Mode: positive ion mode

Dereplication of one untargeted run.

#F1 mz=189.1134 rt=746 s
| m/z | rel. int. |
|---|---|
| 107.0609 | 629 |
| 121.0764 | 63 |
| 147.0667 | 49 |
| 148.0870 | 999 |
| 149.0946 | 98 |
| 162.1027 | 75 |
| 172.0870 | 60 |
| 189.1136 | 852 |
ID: Composition C10H13N4+; not identified further. Confidence 0.99.
Annotated peaks: 189.1136: C10H13N4+ (precursor); 172.0870: C10H10N3+; 162.1027: C9H12N3+; 148.0870: C8H10N3+; 147.0667: C7H7N4+; 121.0764: C7H9N2+; 107.0609: C6H7N2+

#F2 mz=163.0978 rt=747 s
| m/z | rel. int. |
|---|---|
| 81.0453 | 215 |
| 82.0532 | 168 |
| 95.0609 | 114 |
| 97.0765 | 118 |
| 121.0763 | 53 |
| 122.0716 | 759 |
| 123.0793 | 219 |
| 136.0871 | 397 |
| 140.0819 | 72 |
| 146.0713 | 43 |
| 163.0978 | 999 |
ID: Composition C8H11N4+; not identified further. Confidence 1.00.
Annotated peaks: 163.0978: C8H11N4+ (precursor); 146.0713: C8H8N3+; 136.0871: C7H10N3+; 123.0793: C6H9N3+•; 122.0716: C6H8N3+; 121.0763: C7H9N2+; 97.0765: C5H9N2+; 95.0609: C5H7N2+; 81.0453: C4H5N2+

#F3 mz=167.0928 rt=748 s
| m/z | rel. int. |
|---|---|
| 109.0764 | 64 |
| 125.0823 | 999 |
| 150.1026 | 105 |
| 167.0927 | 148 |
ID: C7H11N4O+; most likely C7H10N4O as [M+H]+. No structure assigned. Confidence 0.94.
Annotated peaks: 167.0927: C7H11N4O+ (precursor); 125.0823: C5H9N4+; 109.0764: C6H9N2+
Possible structures for C7H10N4O [M+H]+ (probability): CC(=O)Nc1nc(C)nc(C)n1 (in silico) (0.06); CC(=O)Nc1nnc(C)c(C)n1 (in silico) (0.05); N-[6-(methylamino)pyrimidin-4-yl]acetamide, CNc1cc(NC(C)=O)ncn1 (0.04); none of these (0.85)

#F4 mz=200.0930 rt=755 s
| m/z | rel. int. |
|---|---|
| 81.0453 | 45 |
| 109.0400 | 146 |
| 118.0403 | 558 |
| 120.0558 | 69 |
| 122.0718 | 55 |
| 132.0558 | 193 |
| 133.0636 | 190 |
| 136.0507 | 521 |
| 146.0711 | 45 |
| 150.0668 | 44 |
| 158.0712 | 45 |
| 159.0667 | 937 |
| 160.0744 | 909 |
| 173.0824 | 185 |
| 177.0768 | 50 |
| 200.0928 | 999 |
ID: Composition C10H10N5+; not identified further. Confidence 0.93.
Annotated peaks: 200.0928: C10H10N5+ (precursor); 173.0824: C9H9N4+; 160.0744: C8H8N4+•; 159.0667: C8H7N4+; 158.0712: C9H8N3+; 146.0711: C8H8N3+; 133.0636: C7H7N3+•; 132.0558: C7H6N3+; 122.0718: C6H8N3+; 120.0558: C6H6N3+; 118.0403: C6H4N3+; 81.0453: C4H5N2+

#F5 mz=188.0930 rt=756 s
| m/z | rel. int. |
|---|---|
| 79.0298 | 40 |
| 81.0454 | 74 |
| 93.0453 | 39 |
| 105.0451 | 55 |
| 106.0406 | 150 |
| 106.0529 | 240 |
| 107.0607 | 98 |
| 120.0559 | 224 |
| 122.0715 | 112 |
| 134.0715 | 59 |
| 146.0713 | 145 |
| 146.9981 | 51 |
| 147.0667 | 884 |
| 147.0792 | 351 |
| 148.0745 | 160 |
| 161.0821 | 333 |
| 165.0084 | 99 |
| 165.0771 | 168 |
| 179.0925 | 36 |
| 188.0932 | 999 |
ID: Composition C9H10N5+; not identified further. Confidence 0.98.
Annotated peaks: 188.0932: C9H10N5+ (precursor); 161.0821: C8H9N4+; 148.0745: C7H8N4+•; 147.0792: C8H9N3+•; 147.0667: C7H7N4+; 146.0713: C8H8N3+; 134.0715: C7H8N3+; 122.0715: C6H8N3+; 120.0559: C6H6N3+; 107.0607: C6H7N2+; 106.0529: C6H6N2+•; 106.0406: C5H4N3+; 105.0451: C6H5N2+; 93.0453: C5H5N2+; 81.0454: C4H5N2+; 79.0298: C4H3N2+

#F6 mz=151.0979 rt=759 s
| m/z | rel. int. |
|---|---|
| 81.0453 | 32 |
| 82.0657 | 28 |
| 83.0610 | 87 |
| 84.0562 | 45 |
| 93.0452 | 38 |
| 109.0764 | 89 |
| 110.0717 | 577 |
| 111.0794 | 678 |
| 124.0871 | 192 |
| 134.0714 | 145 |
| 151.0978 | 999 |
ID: Composition C7H11N4+; not identified further. Confidence 0.99.
Annotated peaks: 151.0978: C7H11N4+ (precursor); 134.0714: C7H8N3+; 124.0871: C6H10N3+; 110.0717: C5H8N3+; 109.0764: C6H9N2+; 93.0452: C5H5N2+; 84.0562: C3H6N3+; 83.0610: C4H7N2+; 82.0657: C5H8N+; 81.0453: C4H5N2+

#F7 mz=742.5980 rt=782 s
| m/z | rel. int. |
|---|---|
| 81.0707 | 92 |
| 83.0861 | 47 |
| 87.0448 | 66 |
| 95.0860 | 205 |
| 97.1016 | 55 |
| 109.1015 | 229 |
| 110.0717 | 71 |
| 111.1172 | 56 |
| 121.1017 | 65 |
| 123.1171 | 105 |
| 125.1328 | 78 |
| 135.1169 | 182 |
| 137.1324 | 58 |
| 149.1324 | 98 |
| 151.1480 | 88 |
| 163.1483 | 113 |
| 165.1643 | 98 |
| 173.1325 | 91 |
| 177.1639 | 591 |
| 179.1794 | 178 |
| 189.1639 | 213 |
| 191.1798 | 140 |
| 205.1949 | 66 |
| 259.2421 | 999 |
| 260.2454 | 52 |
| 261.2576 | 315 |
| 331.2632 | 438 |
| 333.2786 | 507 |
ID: C46H80NO6+; most likely C46H76O6 as [M+NH4]+. No structure assigned. Confidence 0.93.
Annotated peaks: 259.2421: C19H31+; 205.1949: C15H25+; 191.1798: C14H23+; 189.1639: C14H21+; 179.1794: C13H23+; 177.1639: C13H21+; 173.1325: C13H17+; 165.1643: C12H21+; 163.1483: C12H19+; 151.1480: C11H19+; 149.1324: C11H17+; 137.1324: C10H17+; 135.1169: C10H15+; 125.1328: C9H17+; 123.1171: C9H15+; 121.1017: C9H13+; 111.1172: C8H15+; 109.1015: C8H13+; 97.1016: C7H13+; 95.0860: C7H11+; 87.0448: C4H7O2+; 83.0861: C6H11+; 81.0707: C6H9+

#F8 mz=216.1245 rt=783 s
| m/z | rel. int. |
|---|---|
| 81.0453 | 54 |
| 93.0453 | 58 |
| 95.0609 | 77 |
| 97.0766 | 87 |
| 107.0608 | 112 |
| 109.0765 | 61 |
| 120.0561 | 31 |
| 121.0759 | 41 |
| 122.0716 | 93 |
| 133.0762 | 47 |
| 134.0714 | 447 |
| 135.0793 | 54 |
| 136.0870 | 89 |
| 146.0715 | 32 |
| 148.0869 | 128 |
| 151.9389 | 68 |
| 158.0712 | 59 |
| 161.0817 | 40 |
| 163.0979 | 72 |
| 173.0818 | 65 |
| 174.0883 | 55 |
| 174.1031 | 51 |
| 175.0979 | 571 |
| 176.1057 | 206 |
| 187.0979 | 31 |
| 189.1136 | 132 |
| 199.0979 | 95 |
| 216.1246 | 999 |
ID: Composition C11H14N5+; not identified further. Confidence 1.00.
Annotated peaks: 216.1246: C11H14N5+ (precursor); 199.0979: C11H11N4+; 189.1136: C10H13N4+; 187.0979: C10H11N4+; 176.1057: C9H12N4+•; 175.0979: C9H11N4+; 174.1031: C10H12N3+; 163.0979: C8H11N4+; 158.0712: C9H8N3+; 148.0869: C8H10N3+; 146.0715: C8H8N3+; 136.0870: C7H10N3+; 134.0714: C7H8N3+; 133.0762: C8H9N2+; 122.0716: C6H8N3+; 121.0759: C7H9N2+; 120.0561: C6H6N3+; 109.0765: C6H9N2+; 107.0608: C6H7N2+; 97.0766: C5H9N2+; 95.0609: C5H7N2+; 93.0453: C5H5N2+; 81.0453: C4H5N2+

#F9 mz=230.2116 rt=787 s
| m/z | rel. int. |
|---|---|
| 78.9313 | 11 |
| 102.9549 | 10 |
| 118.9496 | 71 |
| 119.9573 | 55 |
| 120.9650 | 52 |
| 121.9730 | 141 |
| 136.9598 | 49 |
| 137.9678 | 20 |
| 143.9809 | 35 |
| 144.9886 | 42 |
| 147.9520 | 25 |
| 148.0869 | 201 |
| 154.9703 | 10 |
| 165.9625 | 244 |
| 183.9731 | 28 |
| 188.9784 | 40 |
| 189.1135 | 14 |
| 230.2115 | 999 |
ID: Not annotated.

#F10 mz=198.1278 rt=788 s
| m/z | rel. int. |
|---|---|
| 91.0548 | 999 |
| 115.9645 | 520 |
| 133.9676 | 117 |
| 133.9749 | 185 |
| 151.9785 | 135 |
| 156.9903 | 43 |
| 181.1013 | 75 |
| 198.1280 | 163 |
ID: Composition C14H16N+; not identified further. Confidence 0.97.
Annotated peaks: 198.1280: C14H16N+ (precursor); 181.1013: C14H13+; 91.0548: C7H7+
